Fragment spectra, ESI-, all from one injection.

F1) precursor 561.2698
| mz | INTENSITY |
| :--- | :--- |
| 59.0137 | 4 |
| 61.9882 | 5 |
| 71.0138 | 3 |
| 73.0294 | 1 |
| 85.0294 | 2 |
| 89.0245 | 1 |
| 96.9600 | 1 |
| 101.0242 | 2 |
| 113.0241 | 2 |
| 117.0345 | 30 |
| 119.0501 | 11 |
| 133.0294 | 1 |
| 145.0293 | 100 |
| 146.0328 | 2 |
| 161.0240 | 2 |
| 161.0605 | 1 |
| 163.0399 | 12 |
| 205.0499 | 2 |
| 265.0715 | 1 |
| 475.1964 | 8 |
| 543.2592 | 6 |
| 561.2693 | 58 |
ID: Ion C30H41O10-, likely [M-H]- of C30H42O10; structure open. CE 27.5.
Fragment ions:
- 561.2693: precursor
- 543.2592: C30H39O9- loss of H2O
- 475.1964: C25H31O9- loss of C5H10O
- 163.0399: C9H7O3-
- 145.0293: C9H5O2-
- 119.0501: C8H7O-
- 117.0345: C8H5O-

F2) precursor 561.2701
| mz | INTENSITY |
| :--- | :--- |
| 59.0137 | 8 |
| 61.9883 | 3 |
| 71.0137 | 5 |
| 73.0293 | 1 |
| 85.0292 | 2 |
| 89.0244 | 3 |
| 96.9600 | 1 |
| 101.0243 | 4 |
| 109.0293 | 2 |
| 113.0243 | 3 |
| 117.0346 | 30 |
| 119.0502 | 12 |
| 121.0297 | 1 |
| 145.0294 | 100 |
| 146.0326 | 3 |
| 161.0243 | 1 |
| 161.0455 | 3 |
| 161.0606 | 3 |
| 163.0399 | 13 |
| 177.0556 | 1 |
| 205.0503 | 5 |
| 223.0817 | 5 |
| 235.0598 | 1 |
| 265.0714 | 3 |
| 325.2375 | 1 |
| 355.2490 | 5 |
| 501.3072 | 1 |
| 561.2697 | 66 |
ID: Ion C30H41O10-, likely [M-H]- of C30H42O10; structure open. CE 27.5.
Fragment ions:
- 561.2697: precursor
- 355.2490: C20H35O5-
- 223.0817: C8H15O7-
- 205.0503: C11H9O4-
- 163.0399: C9H7O3-
- 145.0294: C9H5O2-
- 119.0502: C8H7O-
- 117.0346: C8H5O-
- 71.0137: C3H3O2-
- 59.0137: C2H3O2-

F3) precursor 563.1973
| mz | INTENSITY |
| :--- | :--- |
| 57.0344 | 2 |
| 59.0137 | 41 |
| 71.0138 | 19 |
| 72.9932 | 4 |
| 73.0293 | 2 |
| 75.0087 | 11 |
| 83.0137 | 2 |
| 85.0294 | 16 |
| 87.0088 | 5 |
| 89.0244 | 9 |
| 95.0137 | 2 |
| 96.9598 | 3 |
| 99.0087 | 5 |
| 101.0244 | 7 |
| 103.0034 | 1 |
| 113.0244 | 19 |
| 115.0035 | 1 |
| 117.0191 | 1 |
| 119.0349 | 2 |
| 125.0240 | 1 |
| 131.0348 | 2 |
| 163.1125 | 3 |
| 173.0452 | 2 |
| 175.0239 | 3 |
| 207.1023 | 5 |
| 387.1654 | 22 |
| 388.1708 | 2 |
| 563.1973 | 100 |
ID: Ion C24H35O15-, likely [M-H]- of C24H36O15; structure open. CE 27.5.
Fragment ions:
- 563.1973: precursor
- 387.1654: C18H27O9- loss of C6H8O6
- 207.1023: C12H15O3-
- 173.0452: C7H9O5-
- 163.1125: C11H15O-
- 131.0348: C5H7O4-
- 119.0349: C4H7O4-
- 113.0244: C5H5O3-
- 101.0244: C4H5O3-
- 99.0087: C4H3O3-
- 95.0137: C5H3O2-
- 89.0244: C3H5O3-
- 87.0088: C3H3O3-
- 85.0294: C4H5O2-
- 83.0137: C4H3O2-
- 75.0087: C2H3O3-
- 73.0293: C3H5O2-
- 72.9932: C2HO3-
- 71.0138: C3H3O2-
- 59.0137: C2H3O2-
- 57.0344: C3H5O-

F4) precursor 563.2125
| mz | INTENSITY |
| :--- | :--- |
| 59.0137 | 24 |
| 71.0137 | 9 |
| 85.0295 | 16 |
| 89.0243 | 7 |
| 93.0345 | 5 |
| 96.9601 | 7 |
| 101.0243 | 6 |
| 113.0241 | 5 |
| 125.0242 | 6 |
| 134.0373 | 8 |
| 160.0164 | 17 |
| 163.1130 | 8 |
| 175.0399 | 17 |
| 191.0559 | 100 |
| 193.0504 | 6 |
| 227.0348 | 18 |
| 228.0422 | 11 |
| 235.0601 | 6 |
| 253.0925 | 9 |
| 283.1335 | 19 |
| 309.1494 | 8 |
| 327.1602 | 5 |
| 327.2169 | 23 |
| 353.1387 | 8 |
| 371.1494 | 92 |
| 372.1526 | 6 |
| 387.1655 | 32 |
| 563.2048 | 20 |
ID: The ion is C28H35O12-. CE 27.5.
Fragment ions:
- 387.1655: C18H27O9- loss of C10H8O3
- 371.1494: C21H23O6- loss of C7H12O6
- 353.1387: C21H21O5-
- 327.1602: C20H23O4-
- 309.1494: C20H21O3-
- 283.1335: C18H19O3-
- 253.0925: C9H17O8-
- 228.0422: C13H8O4-•
- 227.0348: C13H7O4-
- 193.0504: C10H9O4-
- 191.0559: C7H11O6-
- 175.0399: C10H7O3-
- 163.1130: C11H15O-
- 125.0242: C6H5O3-
- 113.0241: C5H5O3-
- 101.0243: C4H5O3-
- 93.0345: C6H5O-
- 89.0243: C3H5O3-
- 85.0295: C4H5O2-
- 71.0137: C3H3O2-
- 59.0137: C2H3O2-

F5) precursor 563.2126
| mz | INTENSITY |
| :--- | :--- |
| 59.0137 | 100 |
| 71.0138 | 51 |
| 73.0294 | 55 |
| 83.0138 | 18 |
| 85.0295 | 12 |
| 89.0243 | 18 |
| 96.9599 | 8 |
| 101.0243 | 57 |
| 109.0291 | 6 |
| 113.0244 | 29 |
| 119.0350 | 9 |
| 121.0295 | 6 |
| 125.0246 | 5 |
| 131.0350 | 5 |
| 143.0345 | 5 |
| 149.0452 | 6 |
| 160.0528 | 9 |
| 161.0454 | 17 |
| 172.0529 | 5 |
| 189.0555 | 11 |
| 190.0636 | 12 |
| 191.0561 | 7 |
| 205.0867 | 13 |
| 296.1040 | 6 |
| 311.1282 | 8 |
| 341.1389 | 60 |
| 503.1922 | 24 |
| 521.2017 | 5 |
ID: The ion is C28H35O12-. CE 27.5.
Fragment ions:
- 521.2017: C26H33O11- loss of C2H2O
- 503.1922: C26H31O10- loss of C2H4O2
- 341.1389: C20H21O5-
- 311.1282: C19H19O4-
- 205.0867: C12H13O3-
- 191.0561: C7H11O6-
- 190.0636: C11H10O3-•
- 189.0555: C11H9O3-
- 161.0454: C6H9O5-
- 149.0452: C5H9O5-
- 143.0345: C6H7O4-
- 131.0350: C5H7O4-
- 125.0246: C6H5O3-
- 121.0295: C7H5O2-
- 119.0350: C4H7O4-
- 113.0244: C5H5O3-
- 109.0291: C6H5O2-
- 101.0243: C4H5O3-
- 89.0243: C3H5O3-
- 85.0295: C4H5O2-
- 83.0138: C4H3O2-
- 73.0294: C3H5O2-
- 71.0138: C3H3O2-
- 59.0137: C2H3O2-

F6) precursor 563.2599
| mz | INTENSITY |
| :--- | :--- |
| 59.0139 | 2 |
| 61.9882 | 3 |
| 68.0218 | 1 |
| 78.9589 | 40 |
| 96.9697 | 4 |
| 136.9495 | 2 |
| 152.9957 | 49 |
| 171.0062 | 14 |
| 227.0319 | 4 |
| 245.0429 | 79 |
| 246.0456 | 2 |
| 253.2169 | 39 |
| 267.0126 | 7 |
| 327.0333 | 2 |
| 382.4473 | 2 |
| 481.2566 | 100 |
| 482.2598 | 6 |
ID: Not annotated. CE 27.5.

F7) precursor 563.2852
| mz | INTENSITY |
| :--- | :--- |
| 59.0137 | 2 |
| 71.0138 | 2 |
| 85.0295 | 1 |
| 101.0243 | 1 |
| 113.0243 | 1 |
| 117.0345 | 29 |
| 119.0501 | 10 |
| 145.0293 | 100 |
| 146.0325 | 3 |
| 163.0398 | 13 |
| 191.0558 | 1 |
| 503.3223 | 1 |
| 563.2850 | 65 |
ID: Ion C30H43O10-, likely [M-H]- of C30H44O10; structure open. Class: Prenol lipids. CE 27.5.
Fragment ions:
- 563.2850: precursor
- 163.0398: C9H7O3-
- 145.0293: C9H5O2-
- 119.0501: C8H7O-
- 117.0345: C8H5O-

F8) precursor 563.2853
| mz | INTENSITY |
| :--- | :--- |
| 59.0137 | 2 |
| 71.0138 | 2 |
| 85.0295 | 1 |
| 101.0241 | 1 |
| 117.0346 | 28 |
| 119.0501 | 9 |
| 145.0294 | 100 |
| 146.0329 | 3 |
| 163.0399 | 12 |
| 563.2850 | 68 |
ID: Ion C30H43O10-, likely [M-H]- of C30H44O10; structure open. CE 27.5.
Fragment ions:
- 563.2850: precursor
- 163.0399: C9H7O3-
- 145.0294: C9H5O2-
- 119.0501: C8H7O-
- 117.0346: C8H5O-

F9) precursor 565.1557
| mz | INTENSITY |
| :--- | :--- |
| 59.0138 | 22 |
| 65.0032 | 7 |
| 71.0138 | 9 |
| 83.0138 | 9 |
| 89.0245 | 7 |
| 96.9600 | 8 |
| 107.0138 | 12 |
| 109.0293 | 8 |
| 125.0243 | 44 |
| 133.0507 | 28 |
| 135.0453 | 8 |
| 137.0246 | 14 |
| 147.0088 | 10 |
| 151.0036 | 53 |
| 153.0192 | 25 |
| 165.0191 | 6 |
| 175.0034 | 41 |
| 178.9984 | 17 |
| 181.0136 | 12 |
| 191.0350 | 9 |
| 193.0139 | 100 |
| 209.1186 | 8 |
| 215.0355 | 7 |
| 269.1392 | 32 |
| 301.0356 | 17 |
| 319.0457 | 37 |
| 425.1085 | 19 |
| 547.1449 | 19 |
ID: Ion C26H29O14-, likely [M-H]- of C26H30O14; structure open. CE 27.5.
Fragment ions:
- 547.1449: C26H27O13- loss of H2O
- 425.1085: C19H21O11- loss of C7H8O3
- 319.0457: C15H11O8-
- 301.0356: C15H9O7-
- 269.1392: C14H21O5-
- 215.0355: C12H7O4-
- 209.1186: C12H17O3-
- 193.0139: C9H5O5-
- 191.0350: C10H7O4-
- 165.0191: C8H5O4-
- 153.0192: C7H5O4-
- 137.0246: C7H5O3-
- 135.0453: C8H7O2-
- 133.0507: C5H9O4-
- 125.0243: C6H5O3-
- 109.0293: C6H5O2-
- 89.0245: C3H5O3-
- 83.0138: C4H3O2-
- 71.0138: C3H3O2-
- 65.0032: C4HO-
- 59.0138: C2H3O2-

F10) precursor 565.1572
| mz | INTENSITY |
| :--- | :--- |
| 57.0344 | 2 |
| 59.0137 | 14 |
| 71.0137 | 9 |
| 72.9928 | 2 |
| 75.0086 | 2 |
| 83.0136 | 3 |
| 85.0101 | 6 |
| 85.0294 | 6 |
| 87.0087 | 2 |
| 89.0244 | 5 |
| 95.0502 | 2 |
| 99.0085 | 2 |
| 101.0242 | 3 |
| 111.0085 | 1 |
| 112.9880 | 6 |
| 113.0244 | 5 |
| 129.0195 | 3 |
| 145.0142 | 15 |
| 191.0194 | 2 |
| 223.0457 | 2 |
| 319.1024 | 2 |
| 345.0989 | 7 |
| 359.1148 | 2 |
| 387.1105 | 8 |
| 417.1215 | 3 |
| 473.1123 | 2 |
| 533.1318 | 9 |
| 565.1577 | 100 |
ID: Ion C26H29O14-; neutral C26H30O14, RDBE 12; structure open. CE 27.5.
Fragment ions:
- 565.1577: precursor
- 533.1318: C25H25O13- loss of CH4O
- 417.1215: C21H21O9- loss of C5H8O5
- 387.1105: C20H19O8- loss of C6H10O6
- 359.1148: C19H19O7-
- 345.0989: C18H17O7-
- 223.0457: C7H11O8-
- 191.0194: C6H7O7-
- 145.0142: C5H5O5-
- 129.0195: C5H5O4-
- 113.0244: C5H5O3-
- 112.9880: C4HO4-
- 111.0085: C5H3O3-
- 101.0242: C4H5O3-
- 99.0085: C4H3O3-
- 95.0502: C6H7O-
- 89.0244: C3H5O3-
- 87.0087: C3H3O3-
- 85.0294: C4H5O2-
- 83.0136: C4H3O2-
- 75.0086: C2H3O3-
- 72.9928: C2HO3-
- 71.0137: C3H3O2-
- 59.0137: C2H3O2-
- 57.0344: C3H5O-

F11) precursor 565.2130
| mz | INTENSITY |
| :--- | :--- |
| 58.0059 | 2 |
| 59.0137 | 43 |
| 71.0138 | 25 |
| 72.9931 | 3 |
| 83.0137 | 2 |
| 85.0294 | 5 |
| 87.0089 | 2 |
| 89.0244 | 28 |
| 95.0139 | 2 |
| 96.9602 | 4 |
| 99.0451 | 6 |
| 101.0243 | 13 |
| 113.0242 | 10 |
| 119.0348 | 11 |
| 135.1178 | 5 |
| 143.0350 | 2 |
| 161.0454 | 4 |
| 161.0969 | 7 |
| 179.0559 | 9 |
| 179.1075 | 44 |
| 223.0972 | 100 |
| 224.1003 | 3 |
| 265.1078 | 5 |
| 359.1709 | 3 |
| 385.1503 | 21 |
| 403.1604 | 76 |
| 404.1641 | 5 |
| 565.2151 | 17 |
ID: The ion is C24H37O15-. CE 27.5.
Fragment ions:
- 565.2151: precursor
- 403.1604: C18H27O10- loss of C6H10O5
- 385.1503: C18H25O9- loss of C6H12O6
- 265.1078: C14H17O5-
- 223.0972: C12H15O4-
- 179.1075: C11H15O2-
- 179.0559: C6H11O6-
- 161.0969: C11H13O-
- 161.0454: C6H9O5-
- 135.1178: C10H15-
- 119.0348: C4H7O4-
- 113.0242: C5H5O3-
- 101.0243: C4H5O3-
- 99.0451: C5H7O2-
- 89.0244: C3H5O3-
- 85.0294: C4H5O2-
- 71.0138: C3H3O2-
- 59.0137: C2H3O2-

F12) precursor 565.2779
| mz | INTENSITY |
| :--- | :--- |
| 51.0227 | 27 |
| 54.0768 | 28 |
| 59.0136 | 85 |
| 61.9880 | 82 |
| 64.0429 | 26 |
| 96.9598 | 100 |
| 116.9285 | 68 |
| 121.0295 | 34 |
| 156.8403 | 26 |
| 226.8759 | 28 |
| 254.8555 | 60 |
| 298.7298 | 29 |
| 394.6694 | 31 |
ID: Unknown. CE 27.5.

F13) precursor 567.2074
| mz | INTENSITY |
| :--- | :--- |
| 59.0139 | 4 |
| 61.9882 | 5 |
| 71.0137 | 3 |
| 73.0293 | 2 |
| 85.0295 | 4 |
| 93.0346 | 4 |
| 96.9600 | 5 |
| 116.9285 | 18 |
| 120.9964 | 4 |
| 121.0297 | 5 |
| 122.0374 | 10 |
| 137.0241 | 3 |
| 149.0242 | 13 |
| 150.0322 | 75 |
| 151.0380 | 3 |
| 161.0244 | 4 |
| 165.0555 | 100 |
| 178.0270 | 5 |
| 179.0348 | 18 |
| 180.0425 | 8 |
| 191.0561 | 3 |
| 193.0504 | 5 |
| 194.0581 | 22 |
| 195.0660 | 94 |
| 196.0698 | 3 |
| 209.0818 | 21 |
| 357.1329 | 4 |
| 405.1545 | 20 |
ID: Ion C27H35O13-, likely [M-H]- of C27H36O13; structure open. CE 27.5.
Fragment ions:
- 405.1545: C21H25O8- loss of C6H10O5
- 209.0818: C11H13O4-
- 195.0660: C10H11O4-
- 194.0581: C10H10O4-•
- 193.0504: C10H9O4-
- 179.0348: C9H7O4-
- 165.0555: C9H9O3-
- 150.0322: C8H6O3-•
- 149.0242: C8H5O3-
- 122.0374: C7H6O2-•
- 121.0297: C7H5O2-
- 59.0139: C2H3O2-

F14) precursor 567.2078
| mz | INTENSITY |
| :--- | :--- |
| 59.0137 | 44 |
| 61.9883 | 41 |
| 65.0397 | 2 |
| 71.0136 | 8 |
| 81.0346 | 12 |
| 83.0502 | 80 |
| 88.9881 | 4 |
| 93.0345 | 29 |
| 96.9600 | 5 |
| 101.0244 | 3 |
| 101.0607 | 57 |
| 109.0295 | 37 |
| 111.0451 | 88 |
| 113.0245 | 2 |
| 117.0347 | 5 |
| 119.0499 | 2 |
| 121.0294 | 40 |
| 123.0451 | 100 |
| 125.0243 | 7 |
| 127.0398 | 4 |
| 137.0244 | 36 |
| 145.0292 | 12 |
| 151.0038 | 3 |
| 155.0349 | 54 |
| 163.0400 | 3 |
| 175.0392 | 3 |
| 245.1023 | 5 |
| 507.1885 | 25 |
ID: The ion is C27H35O13-. CE 27.5.
Fragment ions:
- 507.1885: C25H31O11- loss of C2H4O2
- 155.0349: C7H7O4-
- 145.0292: C9H5O2-
- 137.0244: C7H5O3-
- 125.0243: C6H5O3-
- 123.0451: C7H7O2-
- 121.0294: C7H5O2-
- 117.0347: C8H5O-
- 111.0451: C6H7O2-
- 109.0295: C6H5O2-
- 101.0607: C5H9O2-
- 93.0345: C6H5O-
- 83.0502: C5H7O-
- 81.0346: C5H5O-
- 71.0136: C3H3O2-
- 59.0137: C2H3O2-

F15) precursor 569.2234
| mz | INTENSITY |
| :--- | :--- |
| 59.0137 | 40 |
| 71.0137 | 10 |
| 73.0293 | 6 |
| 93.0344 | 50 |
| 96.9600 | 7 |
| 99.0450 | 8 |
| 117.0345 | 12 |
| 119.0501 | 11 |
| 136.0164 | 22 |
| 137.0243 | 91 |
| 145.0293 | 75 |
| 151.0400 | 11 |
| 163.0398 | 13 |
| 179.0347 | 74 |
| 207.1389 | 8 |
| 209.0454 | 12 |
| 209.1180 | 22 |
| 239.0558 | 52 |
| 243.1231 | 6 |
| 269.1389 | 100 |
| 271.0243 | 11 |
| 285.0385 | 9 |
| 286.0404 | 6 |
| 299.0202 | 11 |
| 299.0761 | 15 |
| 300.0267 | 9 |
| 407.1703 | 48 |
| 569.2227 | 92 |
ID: Ion C27H37O13-, likely [M-H]- of C27H38O13; structure open. CE 27.5.
Fragment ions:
- 569.2227: precursor
- 407.1703: C21H27O8- loss of C6H10O5
- 269.1389: C14H21O5-
- 243.1231: C12H19O5-
- 239.0558: C11H11O6-
- 209.1180: C12H17O3-
- 209.0454: C10H9O5-
- 207.1389: C13H19O2-
- 179.0347: C9H7O4-
- 163.0398: C9H7O3-
- 151.0400: C8H7O3-
- 145.0293: C9H5O2-
- 137.0243: C7H5O3-
- 136.0164: C7H4O3-•
- 119.0501: C8H7O-
- 117.0345: C8H5O-
- 99.0450: C5H7O2-
- 93.0344: C6H5O-
- 73.0293: C3H5O2-
- 71.0137: C3H3O2-
- 59.0137: C2H3O2-

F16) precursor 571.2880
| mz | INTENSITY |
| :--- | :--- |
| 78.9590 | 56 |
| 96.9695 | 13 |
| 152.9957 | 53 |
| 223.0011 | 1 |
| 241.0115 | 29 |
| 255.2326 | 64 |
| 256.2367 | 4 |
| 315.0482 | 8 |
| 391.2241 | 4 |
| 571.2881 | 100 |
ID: [M-H]- of LPI 16:0, C25H49O12P (rule-based lipid annotation). CE 27.5.
Fragment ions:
- 571.2881: precursor
- 315.0482: C9H16O10P-
- 255.2326: C16H31O2-
- 241.0115: C6H10O8P-
- 152.9957: C3H6O5P-
- 96.9695: H2O4P-
- 78.9590: O3P-

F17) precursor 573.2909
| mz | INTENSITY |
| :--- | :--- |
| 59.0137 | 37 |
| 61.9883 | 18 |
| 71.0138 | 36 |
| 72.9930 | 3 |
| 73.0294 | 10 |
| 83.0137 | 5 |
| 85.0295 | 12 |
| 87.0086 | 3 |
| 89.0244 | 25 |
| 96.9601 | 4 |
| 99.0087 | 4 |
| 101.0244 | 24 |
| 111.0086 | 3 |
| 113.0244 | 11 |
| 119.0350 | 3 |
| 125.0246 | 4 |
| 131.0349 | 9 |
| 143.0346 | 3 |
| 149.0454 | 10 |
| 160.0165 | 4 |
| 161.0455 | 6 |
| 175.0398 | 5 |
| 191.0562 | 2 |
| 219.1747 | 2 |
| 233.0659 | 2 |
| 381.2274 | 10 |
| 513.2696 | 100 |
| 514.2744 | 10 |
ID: The ion is C28H45O12-. CE 27.5.
Fragment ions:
- 513.2696: C26H41O10- loss of C2H4O2
- 381.2274: C21H33O6- loss of C7H12O6
- 175.0398: C10H7O3-
- 161.0455: C6H9O5-
- 149.0454: C5H9O5-
- 131.0349: C5H7O4-
- 125.0246: C6H5O3-
- 113.0244: C5H5O3-
- 101.0244: C4H5O3-
- 99.0087: C4H3O3-
- 89.0244: C3H5O3-
- 85.0295: C4H5O2-
- 83.0137: C4H3O2-
- 73.0294: C3H5O2-
- 71.0138: C3H3O2-
- 59.0137: C2H3O2-

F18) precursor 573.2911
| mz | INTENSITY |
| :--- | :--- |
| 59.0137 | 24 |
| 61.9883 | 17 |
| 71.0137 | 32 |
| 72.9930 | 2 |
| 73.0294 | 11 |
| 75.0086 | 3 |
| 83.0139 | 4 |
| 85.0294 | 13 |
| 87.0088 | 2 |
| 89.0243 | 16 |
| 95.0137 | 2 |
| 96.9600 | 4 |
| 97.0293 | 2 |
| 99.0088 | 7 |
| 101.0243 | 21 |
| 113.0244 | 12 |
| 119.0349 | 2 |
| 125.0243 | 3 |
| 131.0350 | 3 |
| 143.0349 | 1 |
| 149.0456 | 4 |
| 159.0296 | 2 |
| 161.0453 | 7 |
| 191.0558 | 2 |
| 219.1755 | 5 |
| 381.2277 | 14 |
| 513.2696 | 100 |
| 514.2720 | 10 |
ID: Level 3: related to the [M+CH3COO]- ion of a known compound, CC1(C)C2CC=C(COC3OC(COC4OCC(O)(CO)C4O)C(O)C(O)C3O)C1C2, with +C5H8 (+68.0626 Da). Likely C26H42O10, observed as [M+CH3COO]-. The formula is firmer than the structure. CE 27.5.
Fragment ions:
- 513.2696: C26H41O10- loss of C2H4O2
- 381.2277: C21H33O6- loss of C7H12O6
- 191.0558: C7H11O6-
- 161.0453: C6H9O5-
- 159.0296: C6H7O5-
- 149.0456: C5H9O5-
- 143.0349: C6H7O4-
- 131.0350: C5H7O4-
- 113.0244: C5H5O3-
- 101.0243: C4H5O3-
- 99.0088: C4H3O3-
- 89.0243: C3H5O3-
- 85.0294: C4H5O2-
- 73.0294: C3H5O2-
- 71.0137: C3H3O2-
- 59.0137: C2H3O2-

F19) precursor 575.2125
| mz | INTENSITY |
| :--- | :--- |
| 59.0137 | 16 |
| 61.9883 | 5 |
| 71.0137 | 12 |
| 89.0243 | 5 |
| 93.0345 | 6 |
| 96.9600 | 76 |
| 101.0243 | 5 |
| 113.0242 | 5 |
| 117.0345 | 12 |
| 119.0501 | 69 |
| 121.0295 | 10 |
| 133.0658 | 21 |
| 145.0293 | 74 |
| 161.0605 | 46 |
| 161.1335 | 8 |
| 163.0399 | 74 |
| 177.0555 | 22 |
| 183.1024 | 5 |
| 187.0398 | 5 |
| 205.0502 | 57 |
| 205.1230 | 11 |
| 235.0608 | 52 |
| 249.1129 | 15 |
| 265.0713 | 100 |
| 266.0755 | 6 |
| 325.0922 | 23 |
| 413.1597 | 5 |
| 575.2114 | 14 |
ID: Ion C29H35O12-, likely [M-H]- of C29H36O12; structure open. CE 27.5.
Fragment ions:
- 575.2114: precursor
- 413.1597: C23H25O7- loss of C6H10O5
- 325.0922: C15H17O8-
- 265.0713: C13H13O6-
- 249.1129: C14H17O4-
- 235.0608: C12H11O5-
- 205.1230: C13H17O2-
- 205.0502: C11H9O4-
- 187.0398: C11H7O3-
- 183.1024: C10H15O3-
- 177.0555: C10H9O3-
- 163.0399: C9H7O3-
- 161.1335: C12H17-
- 161.0605: C10H9O2-
- 145.0293: C9H5O2-
- 133.0658: C9H9O-
- 121.0295: C7H5O2-
- 119.0501: C8H7O-
- 117.0345: C8H5O-
- 113.0242: C5H5O3-
- 101.0243: C4H5O3-
- 93.0345: C6H5O-
- 89.0243: C3H5O3-
- 71.0137: C3H3O2-
- 59.0137: C2H3O2-

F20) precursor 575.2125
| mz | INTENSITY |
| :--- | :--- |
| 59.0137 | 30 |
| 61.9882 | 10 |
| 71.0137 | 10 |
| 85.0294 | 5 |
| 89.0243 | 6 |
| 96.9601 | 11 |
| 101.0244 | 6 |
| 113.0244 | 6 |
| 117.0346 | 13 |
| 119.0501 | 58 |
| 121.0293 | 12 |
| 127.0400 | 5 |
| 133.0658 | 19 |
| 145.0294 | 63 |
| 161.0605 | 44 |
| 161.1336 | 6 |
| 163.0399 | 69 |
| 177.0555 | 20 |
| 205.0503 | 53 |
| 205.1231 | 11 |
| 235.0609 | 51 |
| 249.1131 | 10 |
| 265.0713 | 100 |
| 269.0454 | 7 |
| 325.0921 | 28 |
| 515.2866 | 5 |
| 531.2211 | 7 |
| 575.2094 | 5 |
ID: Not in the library, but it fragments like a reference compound (C=C1C(O)CC2C(C(=O)O)=COC(OC3OC(COC(=O)C=Cc4ccc(O)cc4)C(O)C(O)C3O)C12) offset by +56.0626 = +C4H8. Ion C29H35O12-, neutral C29H36O12. Treat the relationship as a lead only. CE 27.5.
Fragment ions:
- 575.2094: precursor
- 325.0921: C15H17O8-
- 265.0713: C13H13O6-
- 249.1131: C14H17O4-
- 235.0609: C12H11O5-
- 205.1231: C13H17O2-
- 205.0503: C11H9O4-
- 177.0555: C10H9O3-
- 163.0399: C9H7O3-
- 161.0605: C10H9O2-
- 145.0294: C9H5O2-
- 133.0658: C9H9O-
- 121.0293: C7H5O2-
- 119.0501: C8H7O-
- 117.0346: C8H5O-
- 113.0244: C5H5O3-
- 101.0244: C4H5O3-
- 89.0243: C3H5O3-
- 85.0294: C4H5O2-
- 71.0137: C3H3O2-
- 59.0137: C2H3O2-

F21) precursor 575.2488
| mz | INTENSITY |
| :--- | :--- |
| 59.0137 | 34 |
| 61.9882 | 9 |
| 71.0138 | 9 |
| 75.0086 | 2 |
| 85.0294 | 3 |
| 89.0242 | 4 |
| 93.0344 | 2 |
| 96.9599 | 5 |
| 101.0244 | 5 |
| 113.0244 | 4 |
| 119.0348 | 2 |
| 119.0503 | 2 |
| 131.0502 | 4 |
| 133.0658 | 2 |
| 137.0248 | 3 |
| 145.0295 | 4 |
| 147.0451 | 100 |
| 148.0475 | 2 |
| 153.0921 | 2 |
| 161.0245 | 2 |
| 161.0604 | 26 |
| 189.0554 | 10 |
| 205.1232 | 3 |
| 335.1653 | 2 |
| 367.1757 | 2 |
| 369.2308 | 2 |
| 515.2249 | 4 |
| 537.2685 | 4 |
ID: The ion is C30H39O11-. CE 27.5.
Fragment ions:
- 189.0554: C11H9O3-
- 161.0604: C10H9O2-
- 147.0451: C9H7O2-
- 131.0502: C9H7O-
- 113.0244: C5H5O3-
- 101.0244: C4H5O3-
- 89.0242: C3H5O3-
- 71.0138: C3H3O2-
- 59.0137: C2H3O2-

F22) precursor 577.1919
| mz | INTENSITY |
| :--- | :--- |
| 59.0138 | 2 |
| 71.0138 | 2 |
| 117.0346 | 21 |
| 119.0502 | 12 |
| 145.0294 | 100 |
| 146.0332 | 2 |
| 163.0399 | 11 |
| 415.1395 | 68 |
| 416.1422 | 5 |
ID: Ion C28H33O13-, likely [M-H]- of C28H34O13; structure open. CE 27.5.
Fragment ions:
- 415.1395: C22H23O8- loss of C6H10O5
- 163.0399: C9H7O3-
- 145.0294: C9H5O2-
- 119.0502: C8H7O-
- 117.0346: C8H5O-
Chance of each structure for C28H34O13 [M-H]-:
- O=C(C=Cc1ccc(OC2OC(CO)C(O)C(O)C2O)cc1)OCC1OC(OCc2ccccc2)C(O)C(O)C1O (in silico) (0.08)
- O=C(C=Cc1ccc(O)cc1)OCC1OC(OCc2ccccc2)C(O)C(O)C1OC1OC(CO)C(O)C(O)C1O (0.04)
- other (0.88)

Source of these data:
Organism listed for the study: Salix chienii
Mass spectrometer: Q Exactive
Data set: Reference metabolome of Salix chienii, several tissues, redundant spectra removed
